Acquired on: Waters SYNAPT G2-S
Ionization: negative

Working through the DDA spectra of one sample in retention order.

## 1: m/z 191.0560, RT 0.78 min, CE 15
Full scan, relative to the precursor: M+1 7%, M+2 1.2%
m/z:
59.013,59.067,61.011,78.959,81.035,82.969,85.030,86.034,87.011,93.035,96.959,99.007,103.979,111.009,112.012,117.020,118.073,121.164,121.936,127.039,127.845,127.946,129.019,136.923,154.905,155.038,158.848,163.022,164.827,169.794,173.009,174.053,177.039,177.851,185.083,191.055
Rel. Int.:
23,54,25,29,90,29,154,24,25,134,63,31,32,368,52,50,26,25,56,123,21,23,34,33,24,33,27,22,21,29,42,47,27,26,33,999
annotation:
C2H3O2-,-,-,-,C5H5O-,-,C4H5O2-,-,-,C6H5O- loss of CH6O5,-,-,-,C5H3O3- loss of C2H8O3,-,C4H5O4- loss of C3H6O2,-,-,-,C6H7O3- loss of CH2O2 + H2O,-,-,C5H5O4- loss of C2H6O2,-,-,-,-,-,-,-,-,-,C6H9O6- loss of CH2,-,-,C7H11O6- (precursor)
Interpretation: Composition C7H11O6-; not identified further. Estimated probability 0.96.

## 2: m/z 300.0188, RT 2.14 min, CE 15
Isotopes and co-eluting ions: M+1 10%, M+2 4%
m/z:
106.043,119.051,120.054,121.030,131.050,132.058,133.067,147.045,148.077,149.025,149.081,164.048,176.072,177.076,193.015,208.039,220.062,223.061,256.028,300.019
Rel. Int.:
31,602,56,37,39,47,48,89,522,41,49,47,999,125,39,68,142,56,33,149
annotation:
-,C8H7O-,-,-,-,-,C9H9O-,C9H7O2-,C9H10NO-,C8H5O3-,-,-,C10H10NO2-,-,-,-,C11H10NO4- loss of SO3,-,-,C11H10NO7S- (precursor)
Interpretation: Ion C11H10NO7S-, likely [M-H]- of C11H11NO7S; structure open. Likely class: Carboxylic acids and derivatives. Estimated probability 1.00.
Chance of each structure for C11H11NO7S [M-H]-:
  2-[[(E)-3-(3-sulfooxyphenyl)prop-2-enoyl]amino]acetic acid, O=C(O)CNC(=O)C=Cc1cccc(OS(=O)(=O)O)c1 (0.21)
  C=C(C(=O)NCC(=O)O)c1ccc(OS(=O)(=O)O)cc1 (in silico) (0.03)
  none of these (0.76)

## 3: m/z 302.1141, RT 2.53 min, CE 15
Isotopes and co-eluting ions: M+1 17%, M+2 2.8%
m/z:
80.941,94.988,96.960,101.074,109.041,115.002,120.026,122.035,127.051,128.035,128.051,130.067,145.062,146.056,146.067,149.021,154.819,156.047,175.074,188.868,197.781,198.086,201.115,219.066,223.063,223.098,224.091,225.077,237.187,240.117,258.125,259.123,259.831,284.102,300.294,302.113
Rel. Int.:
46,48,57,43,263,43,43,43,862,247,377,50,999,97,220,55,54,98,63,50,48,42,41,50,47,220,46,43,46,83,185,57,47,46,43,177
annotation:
-,-,-,-,C5H5N2O-,-,-,C5H4N3O-,C5H7N2O2-,C5H6NO3-,C9H6N-,C9H8N-,C5H9N2O3-,C4H8N3O3-,-,-,-,C10H6NO-,-,-,-,-,-,C12H11O4- loss of C3H5N3,-,-,C11H14NO4- loss of C4H2N2,-,-,-,C14H16N3O2- loss of CO2,-,-,-,-,C15H16N3O4- (precursor)
Interpretation: Ion C15H16N3O4-, likely [M-H]- of C15H17N3O4; structure open. Likely class: Carboxylic acids and derivatives. Estimated probability 0.81.
Chance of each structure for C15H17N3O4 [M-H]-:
  indol-3-ylacetylglutamine, NC(=O)CCC(NC(=O)Cc1c[nH]c2ccccc12)C(=O)O (0.20)
  NC(=O)CCC(NC(=O)Cc1cc2ccccc2[nH]1)C(=O)O (0.04)
  none of these (0.76)

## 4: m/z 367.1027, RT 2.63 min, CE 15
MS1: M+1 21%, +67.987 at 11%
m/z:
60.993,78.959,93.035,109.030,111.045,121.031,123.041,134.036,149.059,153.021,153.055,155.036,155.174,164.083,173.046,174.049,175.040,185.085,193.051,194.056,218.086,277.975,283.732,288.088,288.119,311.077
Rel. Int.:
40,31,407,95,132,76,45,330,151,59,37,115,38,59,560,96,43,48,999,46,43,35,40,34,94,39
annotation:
CHO3-,-,C6H5O-,C6H5O2-,C6H7O2-,C7H5O2-,-,-,-,-,-,C7H7O4-,-,-,C7H9O5-,-,C10H7O3-,-,C10H9O4-,-,-,-,-,-,-,-
Interpretation: Composition C17H19O9-; not identified further. Estimated probability 0.99.

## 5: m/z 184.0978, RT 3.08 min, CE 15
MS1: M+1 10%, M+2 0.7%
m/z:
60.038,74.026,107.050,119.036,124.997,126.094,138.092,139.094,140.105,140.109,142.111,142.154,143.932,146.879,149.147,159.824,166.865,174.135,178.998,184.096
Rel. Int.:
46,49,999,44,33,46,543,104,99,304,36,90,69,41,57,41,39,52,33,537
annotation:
-,C2H4NO2-,C7H7O- loss of C2H7NO2,-,-,C7H12NO- loss of C2H2O2,C8H12NO- loss of CH2O2,-,-,C8H14NO- loss of CO2,-,-,-,-,-,-,-,-,-,C9H14NO3- (precursor)
Interpretation: Composition C9H14NO3-; not identified further. Estimated probability 0.93.
